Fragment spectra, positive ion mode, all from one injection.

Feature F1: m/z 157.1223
55.055;100 (C4H7+)
57.071;16 (C4H9+)
67.055;13 (C5H7+ (loss of C4H10O2))
69.070;90 (C5H9+ (loss of C4H8O2))
79.055;16 (C6H7+ (loss of C3H10O2))
81.070;16 (C6H9+ (loss of C3H8O2))
83.050;16 (C5H7O+ (loss of C4H10O))
83.086;71 (C6H11+ (loss of C3H6O2))
93.070;25 (C7H9+ (loss of C2H8O2))
95.086;18 (C7H11+ (loss of C2H6O2))
97.065;29 (C6H9O+ (loss of C3H8O))
97.102;30 (C7H13+ (loss of C2H4O2))
111.081;14 (C7H11O+ (loss of C2H6O))
121.101;11 (C9H13+ (loss of 2 H2O))
139.075;10
139.112;18 (C9H15O+ (loss of H2O))
142.077;10
157.122;20 (C9H17O2+ precursor)
Call: Likely formula C9H16O2 ([M+H]+, ion C9H17O2+). Class: Lactones. Elutes at 4 s.
Possible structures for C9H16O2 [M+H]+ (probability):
  Hept-trans-2-en-1-yl acetate, CCCCC=CCOC(C)=O (0.07)
  hex-2-en-1-yl propanoate, CCCC=CCOC(=O)CC (0.06)
  Delta-nonalactone, CCCCC1CCCC(=O)O1 (0.04)
  Allyl hexanoate, C=CCOC(=O)CCCCC (0.03)
  something else (0.80)

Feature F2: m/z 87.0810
59.050;60 (C3H7O+ (loss of C2H4))
69.034;70
69.071;100 (C5H9+ (loss of H2O))
69.993;5
87.081;21 (C5H11O+ precursor)
Call: Likely formula C5H10O ([M+H]+, ion C5H11O+). Elutes at 9 s.
Possible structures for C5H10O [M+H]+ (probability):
  2-methyl-3-buten-2-ol, C=CC(C)(C)O (0.36)
  Cyclopentanol, OC1CCCC1 (0.08)
  2-Pentanone, CCCC(C)=O (0.03)
  Isovaleraldehyde, CC(C)CC=O (0.03)
  2-methylbutanal, CCC(C)C=O (0.03)
  something else (0.47)

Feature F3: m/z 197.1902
55.055;29 (C4H7+)
57.034;21 (C3H5O+)
57.071;100 (C4H9+)
67.055;67 (C5H7+)
69.071;39 (C5H9+)
71.050;43 (C4H7O+)
71.086;35 (C5H11+)
81.070;82 (C6H9+)
83.086;29 (C6H11+)
85.065;31 (C5H9O+)
85.101;18 (C6H13+)
93.070;12 (C7H9+)
95.086;87 (C7H11+)
99.044;12
99.081;22 (C6H11O+ (loss of C7H14))
109.101;51 (C8H13+ (loss of C5H12O))
113.097;13 (C7H13O+ (loss of C6H12))
197.190;21 (C13H25O+ precursor)
Call: Composition C13H25O+; not identified further. Elutes at 11 s.

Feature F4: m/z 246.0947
120.003;8
126.053;100 (C4H9NNaO2+)
143.032;75 (C4H8NaO4+)
210.073;6
246.095;64 (C8H17NNaO6+ precursor)
Call: Likely formula C8H17NO6 ([M+Na]+, ion C8H17NNaO6+). Class: Organooxygen compounds. Elutes at 17 s.
Possible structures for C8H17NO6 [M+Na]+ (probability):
  O=CC(NCCO)C(O)C(O)C(O)CO (in silico) (0.20)
  2-(2-aminoethoxy)-3,4,5,6-tetrahydroxyhexanal, NCCOC(C=O)C(O)C(O)C(O)CO (0.06)
  something else (0.74)

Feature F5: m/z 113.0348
69.034;3
70.029;41 (C3H4NO+ (loss of HNCO))
95.024;4 (C4H3N2O+ (loss of H2O))
96.008;24 (C4H2NO2+ (loss of NH3))
113.035;100 (C4H5N2O2+ precursor)
Call: Composition C4H5N2O2+; not identified further. Elutes at 24 s.

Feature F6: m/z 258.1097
60.081;7 (C3H10N+)
69.070;3
81.034;4 (C5H5O+)
86.097;23 (C5H12N+)
97.029;13 (C5H5O2+)
104.107;100 (C5H14NO+)
112.040;15 (C5H6NO2+)
115.964;3
125.000;22 (C2H6O4P+)
143.058;8
164.107;4
168.102;3
184.073;9 (C5H15NO4P+ (loss of C3H6O2))
210.112;4
212.128;13
258.109;26 (C8H21NO6P+ precursor)
Call: Composition C8H21NO6P+; not identified further. Class: Glycerophospholipids. Elutes at 30 s.

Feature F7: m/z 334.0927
84.045;5 (C4H6NO+)
143.032;40 (C4H8NaO4+)
214.051;100 (C7H13NNaO3S+)
290.103;9 (C10H21NNaO5S+ (loss of CO2))
334.093;45 (C11H21NNaO7S+ precursor)
Call: Likely formula C11H21NO7S ([M+Na]+, ion C11H21NNaO7S+). Class: Carboxylic acids and derivatives. Elutes at 31 s.
Possible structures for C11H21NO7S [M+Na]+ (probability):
  CSCCC(NC(C=O)C(O)C(O)C(O)CO)C(=O)O (in silico) (0.12)
  something else (0.88)

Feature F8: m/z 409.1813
72.081;100 (C4H10N+)
84.045;34 (C4H6NO+)
85.029;20 (C4H5O2+)
97.029;12 (C5H5O2+)
98.061;12 (C5H8NO+)
118.086;68 (C5H12NO2+)
126.055;29 (C6H8NO2+)
130.050;11 (C5H8NO3+)
184.097;45 (C9H14NO3+)
208.060;11
230.102;27 (C10H16NO5+)
247.129;69 (C10H19N2O5+)
256.080;11
289.139;15
325.140;21 (C15H21N2O6+ (loss of CH8O4))
373.160;6 (C16H25N2O8+ (loss of 2 H2O))
391.169;21
409.182;11 (C16H29N2O10+ precursor)
Call: Likely formula C16H28N2O10 ([M+H]+, ion C16H29N2O10+). Class: Carboxylic acids and derivatives. Elutes at 43 s.

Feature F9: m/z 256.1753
57.071;42 (C4H9+)
60.045;30
69.070;13 (C5H9+)
71.086;21 (C5H11+)
74.060;10
81.070;11 (C6H9+)
84.960;58
88.076;33
89.060;98 (C4H9O2+)
120.081;12
133.086;59 (C6H13O3+)
176.938;23
204.939;10
214.216;26
214.923;13
232.930;31
239.149;100 (C10H23O6+ (loss of NH3))
250.937;22
Call: Composition C10H26NO6+; not identified further. Elutes at 51 s.

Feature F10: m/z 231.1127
55.935;11
84.960;6
113.964;3
128.951;12
135.945;8
144.081;10 (C10H10N+ (loss of C3H5NO2))
146.962;8
158.961;3
160.076;9 (C10H10NO+ (loss of C3H5NO))
161.961;6
168.081;8 (C12H10N+ (loss of CH5NO2))
189.956;3
196.076;6 (C13H10NO+ (loss of H2O + NH3))
198.079;3
202.086;7 (C12H12NO2+ (loss of CH3N))
207.967;3
213.102;74 (C13H13N2O+ (loss of H2O))
231.114;100 (C13H15N2O2+ precursor)
Call: Composition C13H15N2O2+; not identified further. Elutes at 149 s.
Possible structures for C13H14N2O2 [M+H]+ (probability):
  N-[2-(1H-indol-3-yl)ethyl]-2-oxopropanamide, CC(=O)C(=O)NCCc1c[nH]c2ccccc12 (0.21)
  something else (0.79)

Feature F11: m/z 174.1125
86.097;100 (C5H12N+ (loss of C3H4O3))
128.107;17 (C7H14NO+ (loss of CH2O2))
132.102;23 (C6H14NO2+ (loss of C2H2O))
Call: Likely formula C8H15NO3 ([M+H]+, ion C8H16NO3+). Class: Carboxylic acids and derivatives. Elutes at 176 s.
Possible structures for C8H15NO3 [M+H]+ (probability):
  N-acetyl-l-leucine, CC(=O)NC(CC(C)C)C(=O)O (0.19)
  N-Acetyl-allo-isoleucine, CCC(C)C(NC(C)=O)C(=O)O (0.12)
  N-acetyl-d-norleucine, CCCCC(NC(C)=O)C(=O)O (0.10)
  something else (0.59)

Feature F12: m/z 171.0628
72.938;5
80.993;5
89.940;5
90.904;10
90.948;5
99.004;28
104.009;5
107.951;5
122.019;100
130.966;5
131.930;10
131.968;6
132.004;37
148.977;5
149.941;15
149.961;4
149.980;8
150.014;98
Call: Unknown. Elutes at 179 s.

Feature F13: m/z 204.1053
55.055;25 (C4H7+)
56.965;19
58.996;33 (C2H3S+)
60.045;20 (C2H6NO+)
69.034;11 (C4H5O+)
80.946;12
81.070;59 (C6H9+)
85.029;20 (C4H5O2+)
86.990;21 (C3H3OS+)
100.112;86 (C6H14N+)
115.057;12 (C6H11S+ (loss of C3H7NO2))
116.966;19
126.055;11 (C6H8NO2+ (loss of C3H10S))
139.982;54
158.100;39 (C8H16NS+ (loss of CH2O2))
187.079;100 (C9H15O2S+ (loss of NH3))
189.115;33
204.106;75 (C9H18NO2S+ precursor)
Call: Likely formula C9H17NO2S ([M+H]+, ion C9H18NO2S+). Class: Carboxylic acids and derivatives. Elutes at 202 s.
Possible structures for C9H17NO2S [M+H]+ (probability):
  2-pentyl-1,3-thiazolidine-4-carboxylic acid, CCCCCC1NC(C(=O)O)CS1 (0.24)
  2-pentan-2-yl-1,3-thiazolidine-4-carboxylic acid, CCCC(C)C1NC(C(=O)O)CS1 (0.11)
  CC(C)CCC1NC(C(=O)O)CS1 (in silico) (0.03)
  something else (0.62)

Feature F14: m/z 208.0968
76.040;39 (C2H6NO2+)
84.960;12
91.055;8 (C7H7+ benzyl/tropylium)
105.070;100 (C8H9+)
133.065;6 (C9H9O+ (loss of C2H5NO2))
174.985;9
184.969;17
Call: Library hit: Phenylpropionylglycine; C11H13NO3; [M+H]+; O=C(O)CNC(=O)CCc1ccccc1. Belongs to Organic acids and derivatives / Carboxylic acids and derivatives. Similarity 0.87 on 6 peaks. Elutes at 204 s.

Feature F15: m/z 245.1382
55.055;64 (C4H7+)
57.034;18 (C3H5O+)
67.055;15 (C5H7+)
69.034;3 (C4H5O+)
69.070;10 (C5H9+)
79.055;14 (C6H7+)
81.070;14 (C6H9+)
83.086;31 (C6H11+)
93.070;3 (C7H9+)
97.102;71 (C7H13+)
107.086;18 (C8H11+)
125.096;68 (C8H13O+)
153.091;7 (C9H13O2+ (loss of C3H8O3))
171.101;16 (C9H15O3+ (loss of C3H6O2))
189.112;65 (C9H17O4+ (loss of C3H4O))
197.128;3
227.127;24
245.137;100 (C12H21O5+ precursor)
Call: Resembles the [M+H]+ spectrum of Diethyl 2-methyl-3-oxosuccinate (CCOC(=O)C(=O)C(C)C(=O)OCC, m/z 203.0914); the precursor differs by +C3H6. So [M+H]+ of C12H20O5. The formula is firmer than the structure. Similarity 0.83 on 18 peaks. Elutes at 221 s.

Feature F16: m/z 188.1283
55.935;7
57.071;7 (C4H9+)
67.055;10 (C5H7+)
69.071;6 (C5H9+)
76.040;55 (C2H6NO2+)
84.960;5
85.102;9 (C6H13+)
90.948;4
93.070;3
95.086;100 (C7H11+ (loss of C2H7NO3))
100.112;10 (C6H14N+ (loss of C3H4O3))
113.096;10 (C7H13O+ (loss of C2H5NO2))
123.946;4
164.943;5
Call: Likely formula C9H17NO3 ([M+H]+, ion C9H18NO3+). Elutes at 227 s.
Possible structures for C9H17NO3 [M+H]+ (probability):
  N-Heptanoylglycine, CCCCCCC(=O)NCC(=O)O (0.09)
  4-methylhexanoylglycine, CCC(C)CCC(=O)NCC(=O)O (0.07)
  something else (0.84)

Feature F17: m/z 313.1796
55.935;6
81.071;4
91.055;100 (C7H7+)
95.086;5 (C7H11+)
108.045;8
131.086;5 (C10H11+)
145.065;6 (C10H9O+)
149.023;32 (C8H5O3+)
156.077;9
159.080;44 (C11H11O+)
185.096;36 (C13H13O+)
211.112;4 (C15H15O+)
244.721;5
267.174;5 (C19H23O+ (loss of CH2O2))
313.181;73 (C20H25O3+ precursor)
Call: Composition C20H25O3+; not identified further. Elutes at 313 s.

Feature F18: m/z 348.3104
57.071;3 (C4H9+)
58.066;8 (C3H8N+)
74.061;4 (C3H8NO+)
87.045;5 (C4H7O2+)
88.076;31 (C4H10NO+)
91.055;5 (C7H7+)
103.983;3
131.070;6 (C6H11O3+)
132.102;6 (C6H14NO2+)
162.112;4 (C7H16NO3+)
179.144;4 (C12H19O+)
208.884;3
238.928;4
255.882;4
256.263;24 (C16H34NO+ (loss of C3H8O3))
300.290;7 (C18H38NO2+ (loss of CH4O2))
302.853;4
348.311;100 (C19H42NO4+ precursor)
Call: Composition C19H42NO4+; not identified further. Elutes at 337 s.

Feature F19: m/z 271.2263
55.055;37 (C4H7+)
57.071;28 (C4H9+)
67.055;36 (C5H7+)
69.070;59 (C5H9+)
70.103;31
71.050;11
81.070;78 (C6H9+)
83.086;46 (C6H11+)
95.086;100 (C7H11+)
97.101;25 (C7H13+)
109.101;62 (C8H13+)
121.101;9 (C9H13+)
123.116;9
135.117;14 (C10H15+)
217.194;11
224.899;13
235.206;25 (C16H27O+ (loss of 2 H2O))
271.226;57 (C16H31O3+ precursor)
Call: Level 3: related to the [M+H]+ ion of 8-hydroxy-8-(3-octyloxiran-2-yl)octanoic acid, CCCCCCCCC1OC1C(O)CCCCCCC(=O)O, with -C2H4O (-44.0262 Da). So [M+H]+ of C16H30O3. The link is tentative. Elutes at 407 s.

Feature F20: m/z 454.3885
57.071;3
60.082;10 (C3H10N+)
85.029;100 (C4H5O2+)
454.389;62 (C27H52NO4+ precursor)
Call: Composition C27H52NO4+; not identified further. Class: Fatty Acyls. Elutes at 432 s.

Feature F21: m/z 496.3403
57.071;4 (C4H9+)
60.081;15 (C3H10N+)
71.074;5
86.097;48 (C5H12N+)
104.107;96 (C5H14NO+)
125.000;27 (C2H6O4P+)
184.073;100 (C5H15NO4P+)
355.323;6 (C22H43O3+)
478.328;7
496.339;40 (C24H51NO7P+ precursor)
Call: Composition C24H51NO7P+; not identified further. Class: Glycerophospholipids. Elutes at 437 s.

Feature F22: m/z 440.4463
57.071;20 (C4H9+)
62.061;2 (C2H8NO+)
67.055;2
71.086;13 (C5H11+)
81.070;2
85.102;7 (C6H13+)
95.086;4 (C7H11+)
226.253;50 (C15H32N+)
241.216;44 (C15H29O2+)
244.263;13
440.446;100 (C28H58NO2+ precursor)
Call: Likely formula C28H57NO2 ([M+H]+, ion C28H58NO2+). Class: Fatty Acyls. Elutes at 480 s.

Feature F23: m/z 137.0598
50.987;13
67.055;22 (C5H7+ (loss of C3H2O2))
68.050;15
81.070;59 (C6H9+ (loss of C2O2))
91.055;16 (C7H7+ (loss of CH2O2))
95.061;31
95.086;19
109.065;56 (C7H9O+ (loss of CO))
109.076;32
137.060;100 (C8H9O2+ precursor)
Call: Composition C8H9O2+; not identified further. Elutes at 530 s.

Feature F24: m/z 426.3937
57.071;36 (C4H9+)
71.086;27 (C5H11+)
85.102;9 (C6H13+)
86.097;9 (C5H12N+)
93.070;9 (C7H9+)
103.928;5
121.102;6 (C9H13+)
138.128;47 (C9H16N+)
154.086;5
166.122;6 (C10H16NO+)
184.073;5
184.133;91 (C10H18NO2+)
242.284;24 (C16H36N+)
307.979;6
308.107;5
334.169;8
408.384;100 (C26H50NO2+ (loss of H2O))
Call: Likely formula C26H51NO3 ([M+H]+, ion C26H52NO3+). Class: Fatty Acyls. Elutes at 532 s.
Possible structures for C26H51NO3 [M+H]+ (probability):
  CCCCCCCCCCCCCCCCNC(=O)CCCCCCCCC(=O)O (in silico) (0.20)
  something else (0.80)

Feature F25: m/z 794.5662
60.081;5 (C3H10N+)
67.055;3
71.074;5
81.070;4 (C6H9+)
86.097;40 (C5H12N+)
98.985;4
104.107;3
125.000;22
146.982;12 (C2H5NaO4P+)
184.073;100
185.077;3
611.501;4
735.490;4
794.573;4 (C43H82NNaO8P+ precursor)
Call: Composition C43H82NNaO8P+; not identified further. Class: Glycerophospholipids. Another ion of the same compound would help confirm this. Elutes at 542 s.

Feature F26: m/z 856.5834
67.055;8 (C5H7+)
71.074;18
71.086;5 (C5H11+)
79.055;9 (C6H7+)
81.070;9 (C6H9+)
86.097;97 (C5H12N+)
91.055;14 (C7H7+)
95.086;8 (C7H11+)
98.985;5
104.107;12 (C5H14NO+)
117.070;6 (C9H9+)
125.000;27
146.982;40 (C2H5NaO4P+)
184.073;100
305.980;7
673.515;52
797.508;29 (C45H75NaO8P+ (loss of C3H9N))
856.582;17 (C48H84NNaO8P+ precursor)
Call: Composition C48H84NNaO8P+; not identified further. Class: Glycerophospholipids. Elutes at 556 s.

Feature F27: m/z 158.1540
57.071;13 (C4H9+)
58.066;6 (C3H8N+)
59.061;7
60.045;2 (C2H6NO+ (loss of C7H14))
70.066;4 (C4H8N+ (loss of C5H12O))
70.940;3
72.081;3 (C4H10N+ (loss of C5H10O))
86.097;4 (C5H12N+ (loss of C4H8O))
87.056;26
95.086;2 (C7H11+ (loss of C2H9NO))
98.072;3
99.056;4
100.076;6 (C5H10NO+ (loss of C4H10))
102.092;37 (C5H12NO+ (loss of C4H8))
112.076;7
112.112;6 (C7H14N+ (loss of C2H6O))
115.964;2
158.154;100 (C9H20NO+ precursor)
Call: Likely formula C9H19NO ([M+H]+, ion C9H20NO+). Elutes at 589 s.

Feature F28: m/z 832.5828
67.055;17
71.074;19
71.086;9 (C5H11+)
79.055;11 (C6H7+)
81.070;13 (C6H9+)
85.102;6
86.097;100 (C5H12N+)
91.055;22 (C7H7+)
93.070;9 (C7H9+)
95.086;15 (C7H11+)
105.070;10 (C8H9+)
119.086;7 (C9H11+)
125.000;11
146.982;80 (C2H5NaO4P+)
184.073;38
649.515;65
773.507;36
832.582;26 (C46H84NNaO8P+ precursor)
Call: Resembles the [M+Na]+ spectrum of PC 36:4 (m/z 804.5514); the precursor differs by +C2H4. Ion C46H84NNaO8P+, neutral C46H84NO8P. The formula is firmer than the structure. Elutes at 724 s.

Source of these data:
MS platform: Q Exactive
Run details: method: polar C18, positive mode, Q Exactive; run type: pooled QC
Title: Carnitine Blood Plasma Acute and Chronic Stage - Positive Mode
